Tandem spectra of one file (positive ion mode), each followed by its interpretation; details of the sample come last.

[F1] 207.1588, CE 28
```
'55.055' '9' (C4H7+)
'57.070' '20' (C4H9+)
'83.086' '7' (C6H11+)
'89.060' '100' (C4H9O2+)
'90.063' '4'
'101.096' '14' (C6H13O+)
'107.070' '4' (C4H11O3+)
'133.086' '15' (C6H13O3+ (C4H10O lost))
'145.122' '5' (C8H17O2+ (C2H6O2 lost))
'151.096' '10' (C6H15O4+ (C4H8 lost))
```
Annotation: Ion formula C10H23O4+; adduct and structure open.

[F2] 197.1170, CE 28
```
'91.054' '10' (C7H7+)
'107.085' '23' (C8H11+ (C3H6O3 lost))
'133.101' '21' (C10H13+ (CH2O2 + H2O lost))
'135.117' '48' (C10H15+ (CH2O3 lost))
'161.096' '19' (C11H13O+ (2 H2O lost))
'179.106' '85' (C11H15O2+ (H2O lost))
'180.110' '12'
'197.118' '100' (precursor)
```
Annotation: Putatively Loliolide (C11H16O3, [M+H]+): CC1(C)CC(O)CC2(C)OC(=O)C=C12 No standard was run, so an isomer is possible. Belongs to Organoheterocyclic compounds / Benzofurans.

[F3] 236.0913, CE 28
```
'134.060' '96' (C8H8NO+)
'158.060' '23' (C10H8NO+ (C2H6O3 lost))
'160.076' '11' (C10H10NO+ (C2H4O3 lost))
'174.091' '22' (C11H12NO+ (CH2O3 lost))
'176.070' '100' (C10H10NO2+ (C2H4O2 lost))
'186.054' '67' (C11H8NO2+ (CH6O2 lost))
'218.081' '27' (C12H12NO3+ (H2O lost))
```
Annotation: Likely formula C12H13NO4 ([M+H]+, ion C12H14NO4+).

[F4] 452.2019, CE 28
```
'57.034' '44' (C3H5O+)
'75.044' '58' (C3H7O2+)
'93.055' '100' (C3H9O3+)
'132.044' '77' (C8H6NO+)
'150.055' '29' (C8H8NO2+)
'225.102' '10' (C14H13N2O+)
'269.091' '26'
'305.113' '10' (C15H17N2O5+)
'343.128' '31' (C18H19N2O5+)
'344.131' '8'
'361.138' '42' (C18H21N2O6+ (C3H9NO2 lost))
'417.165' '12' (C21H25N2O7+ (H2O + NH3 lost))
'435.175' '37' (C21H27N2O8+ (NH3 lost))
'436.180' '10'
```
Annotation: Likely formula C21H26N2O8 ([M+NH4]+, ion C21H30N3O8+).
Structure candidates for C21H26N2O8 [M+NH4]+, most likely first: O=C(Nc1ccc(Cc2ccc(NC(=O)OCC(O)CO)cc2)cc1)OCC(O)CO (in silico): 0.21; O=C(Nc1ccc(Cc2ccc(NC(=O)OC(CO)CO)cc2)cc1)OC(CO)CO: 0.06; none of these: 0.73

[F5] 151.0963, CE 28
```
'89.060' '100' (C4H9O2+ (C2H6O2 lost))
'105.963' '16'
'128.019' '20'
```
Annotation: Ion formula C6H15O4+; adduct and structure open. Possibly formed in the source.

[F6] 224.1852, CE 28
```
'89.060' '100' (C4H9O2+)
'101.096' '18' (C6H13O+)
'133.086' '30'
'145.122' '17' (C8H17O2+ (C2H9NO2 lost))
'151.096' '41' (C6H15O4+ (C4H11N lost))
'207.159' '45' (C10H23O4+ (NH3 lost))
```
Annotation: C10H22O4, seen as [M+NH4]+; assigned to Triethylene glycol monobutyl ether, CCCCOCCOCCOCCO. Likely class: Organooxygen compounds.
Structure candidates for C10H22O4 [M+NH4]+, most likely first: Triethylene glycol monobutyl ether, CCCCOCCOCCOCCO: 0.96; none of these: 0.04

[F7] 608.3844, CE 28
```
'87.044' '12' (C4H7O2+)
'89.060' '100' (C4H9O2+)
'90.063' '3'
'131.070' '3'
'133.086' '48' (C6H13O3+)
'134.089' '2'
'177.112' '12' (C8H17O4+)
'221.138' '3' (C10H21O5+)
'591.358' '29'
'592.362' '8'
'608.384' '24' (precursor)
```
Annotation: Putatively HO-PEG13-OH (C26H54O14, [M+NH4]+): OCCOCCOCCOCCOCCOCCOCCOCCOCCOCCOCCOCCOCCO.

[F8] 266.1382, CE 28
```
'136.075' '100' (C8H10NO+)
'137.060' '12' (C8H9O2+)
'179.070' '36' (C10H11O3+ (C4H9NO lost))
'196.096' '62' (C10H14NO3+ (C4H6O lost))
'206.117' '20' (C12H16NO2+ (C2H4O2 lost))
```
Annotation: Ion formula C14H20NO4+; adduct and structure open. Likely class: Carboxylic acids and derivatives.

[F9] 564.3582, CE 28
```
'87.044' '11' (C4H7O2+)
'89.060' '100' (C4H9O2+)
'90.063' '3'
'107.070' '2'
'131.070' '3' (C6H11O3+)
'133.086' '52' (C6H13O3+)
'134.089' '3'
'177.112' '15' (C8H17O4+)
'221.137' '3' (C10H21O5+)
'283.174' '2'
'547.331' '39' (C24H51O13+ (NH3 lost))
'548.335' '9'
'564.357' '26' (precursor)
```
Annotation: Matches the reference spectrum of dodecaethylene glycol. Formula C24H50O13, ion [M+NH4]+, structure OCCOCCOCCOCCOCCOCCOCCOCCOCCOCCOCCOCCO. A positional isomer or stereoisomer could give the same spectrum.

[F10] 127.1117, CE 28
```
'57.070' '81' (C4H9+ (C4H6O lost))
'71.049' '31' (C4H7O+ (C4H8 lost))
'85.065' '53' (C5H9O+ (C3H6 lost))
'127.112' '100' (precursor)
```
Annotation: Ion formula C8H15O+; adduct and structure open.
Structure candidates for C8H14O [M+H]+, most likely first: 6-Methyl-2-hepten-4-one, CC=CC(=O)CC(C)C: 0.09; 2-Octen-4-one, CC=CC(=O)CCCC: 0.08; none of these: 0.83

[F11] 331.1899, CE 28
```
'295.169' '11' (C20H23O2+ (2 H2O lost))
'313.179' '17' (C20H25O3+ (H2O lost))
'331.189' '100' (precursor)
```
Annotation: Ion formula C20H27O4+; adduct and structure open. This ion alone may not settle the call.

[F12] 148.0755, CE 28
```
'103.054' '2' (C8H7+ (CH3NO lost))
'105.033' '1' (C7H5O+ (C2H5N lost))
'106.065' '13' (C7H8N+ (C2H2O lost))
'119.068' '2'
'120.081' '4' (C8H10N+ (CO lost))
'130.065' '7' (C9H8N+ (H2O lost))
'133.052' '3' (C8H7NO+•)
'148.075' '100' (precursor)
```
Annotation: Likely formula C9H9NO ([M+H]+, ion C9H10NO+).
Structure candidates for C9H9NO [M+H]+, most likely first: O=C1CCc2ccccc2N1: 0.49; none of these: 0.51

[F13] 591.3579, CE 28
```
'87.044' '12' (C4H7O2+)
'89.060' '100' (C4H9O2+)
'90.063' '5'
'133.086' '61' (C6H13O3+)
'177.112' '21' (C8H17O4+)
'221.137' '4' (C10H21O5+)
'591.356' '13' (precursor)
```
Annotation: C26H54O14, seen as [M+H]+. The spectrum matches HO-PEG13-OH, OCCOCCOCCOCCOCCOCCOCCOCCOCCOCCOCCOCCOCCO (MSI level 2). Regioisomers cannot be ruled out by MS2. Possibly an in-source product of F7.

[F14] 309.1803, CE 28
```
'55.054' '10' (C4H7+)
'83.086' '29' (C6H11+)
'126.091' '100' (C7H12NO+)
'166.086' '32' (C9H12NO2+)
'291.169' '79' (C16H23N2O3+ (H2O lost))
'292.173' '13'
'309.181' '20' (precursor)
```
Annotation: Ion C16H25N2O4+; neutral C16H24N2O4, RDBE 6; structure open.

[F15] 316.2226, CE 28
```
'72.081' '52' (C4H10N+)
'86.097' '51' (C5H12N+)
'143.118' '83' (C7H15N2O+)
'146.117' '100' (C7H16NO2+)
'171.113' '46' (C8H15N2O2+)
```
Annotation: Likely formula C15H29N3O4 ([M+H]+, ion C15H30N3O4+).

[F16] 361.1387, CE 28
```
'57.034' '29' (C3H5O+)
'75.044' '29' (C3H7O2+)
'93.055' '41' (C3H9O3+)
'106.065' '10' (C7H8N+)
'132.044' '100' (C8H6NO+)
'133.048' '8'
'150.055' '43' (C8H8NO2+)
'225.102' '11' (C14H13N2O+)
'269.091' '31' (C15H13N2O3+ (C3H8O3 lost))
'270.094' '6'
'305.112' '5'
```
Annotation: Ion formula C18H21N2O6+; adduct and structure open. Likely class: Benzene and substituted derivatives.

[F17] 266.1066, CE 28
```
'69.070' '51' (C5H9+)
'121.051' '61' (C5H5N4+)
'152.057' '19' (C5H6N5O+)
'180.034' '88' (C6H6N5S+ (C5H10O lost))
'198.044' '54' (C6H8N5OS+ (C5H8 lost))
'210.043' '19' (C7H8N5OS+ (C4H8 lost))
'248.096' '38' (C11H14N5S+ (H2O lost))
'266.106' '100' (precursor)
```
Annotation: Likely formula C11H15N5OS ([M+H]+, ion C11H16N5OS+).
Structure candidates for C11H15N5OS [M+H]+, most likely first: CC(C)=CCNc1nc(S(C)=O)nc2nc[nH]c12 (in silico): 0.21; none of these: 0.79

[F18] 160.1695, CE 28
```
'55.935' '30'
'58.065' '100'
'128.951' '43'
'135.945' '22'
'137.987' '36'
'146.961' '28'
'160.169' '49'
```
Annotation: No confident match or formula.

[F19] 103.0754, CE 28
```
'57.034' '15' (C3H5O+ (C2H6O lost))
'71.049' '2'
'75.044' '100' (C3H7O2+ (C2H4 lost))
'76.048' '4'
'97.008' '7'
'103.075' '3' (precursor)
```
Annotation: Ion formula C5H11O2+; adduct and structure open.
Structure candidates for C5H10O2 [M+H]+, most likely first: Ethyl propionate, CCOC(=O)CC: 0.21; Methyl butyrate, CCCC(=O)OC: 0.05; 2-ethoxy-3-methyloxirane, CCOC1OC1C: 0.05; none of these: 0.69

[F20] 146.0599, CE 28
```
'91.054' '3'
'118.065' '100' (C8H8N+ (CO lost))
'119.068' '10'
'121.966' '4'
'123.964' '3'
'146.060' '42' (precursor)
```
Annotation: Ion formula C9H8NO+; adduct and structure open.

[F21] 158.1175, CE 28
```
'55.055' '45' (C4H7+)
'55.935' '10'
'83.086' '100' (C6H11+ (C2H5NO2 lost))
'97.008' '11'
'98.096' '82' (C6H12N+ (C2H4O2 lost))
'106.992' '23'
'113.096' '22' (C7H13O+ (CH3NO lost))
'125.002' '45'
'126.091' '58' (C7H12NO+ (CH4O lost))
'128.951' '13'
'135.945' '9'
'146.961' '8'
'158.117' '64' (precursor)
```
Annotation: Ion formula C8H16NO2+; adduct and structure open.

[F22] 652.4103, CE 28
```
'87.044' '15' (C4H7O2+)
'89.060' '100' (C4H9O2+)
'133.086' '53' (C6H13O3+)
'177.112' '11' (C8H17O4+)
'635.383' '22'
'636.386' '7'
'652.410' '23' (precursor)
```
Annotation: [M+NH4]+ of C28H58O15. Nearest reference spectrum HO-PEG14-OH, OCCOCCOCCOCCOCCOCCOCCOCCOCCOCCOCCOCCOCCOCCO; the fit is partial, so an isomer is as likely.

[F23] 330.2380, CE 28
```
'86.097' '100' (C5H12N+)
'146.117' '83' (C7H16NO2+)
'157.133' '68' (C8H17N2O+)
'185.128' '42' (C9H17N2O2+)
```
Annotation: Likely formula C16H31N3O4 ([M+H]+, ion C16H32N3O4+). Likely class: Polypeptides.

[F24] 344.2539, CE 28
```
'72.081' '100' (C4H10N+)
'146.117' '50' (C7H16NO2+)
'171.149' '66' (C9H19N2O+)
'199.144' '57' (C10H19N2O2+)
```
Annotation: Likely formula C17H33N3O4 ([M+H]+, ion C17H34N3O4+). Likely class: Polypeptides.

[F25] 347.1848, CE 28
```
'73.029' '13' (C3H5O2+)
'89.060' '68'
'133.086' '37'
'147.044' '75' (C9H7O2+)
'161.059' '16' (C10H9O2+)
'177.112' '14'
'293.153' '16' (C20H21O2+ (3 H2O lost))
'311.164' '21' (C20H23O3+ (2 H2O lost))
'347.184' '100' (precursor)
```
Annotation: Ion formula C20H27O5+; adduct and structure open.
Structure candidates for C20H26O5 [M+H]+, most likely first: CC12CC(=O)c3occc3C1CCC13CC(O)(CO)C(O)(CCC12)C3: 0.26; none of these: 0.74
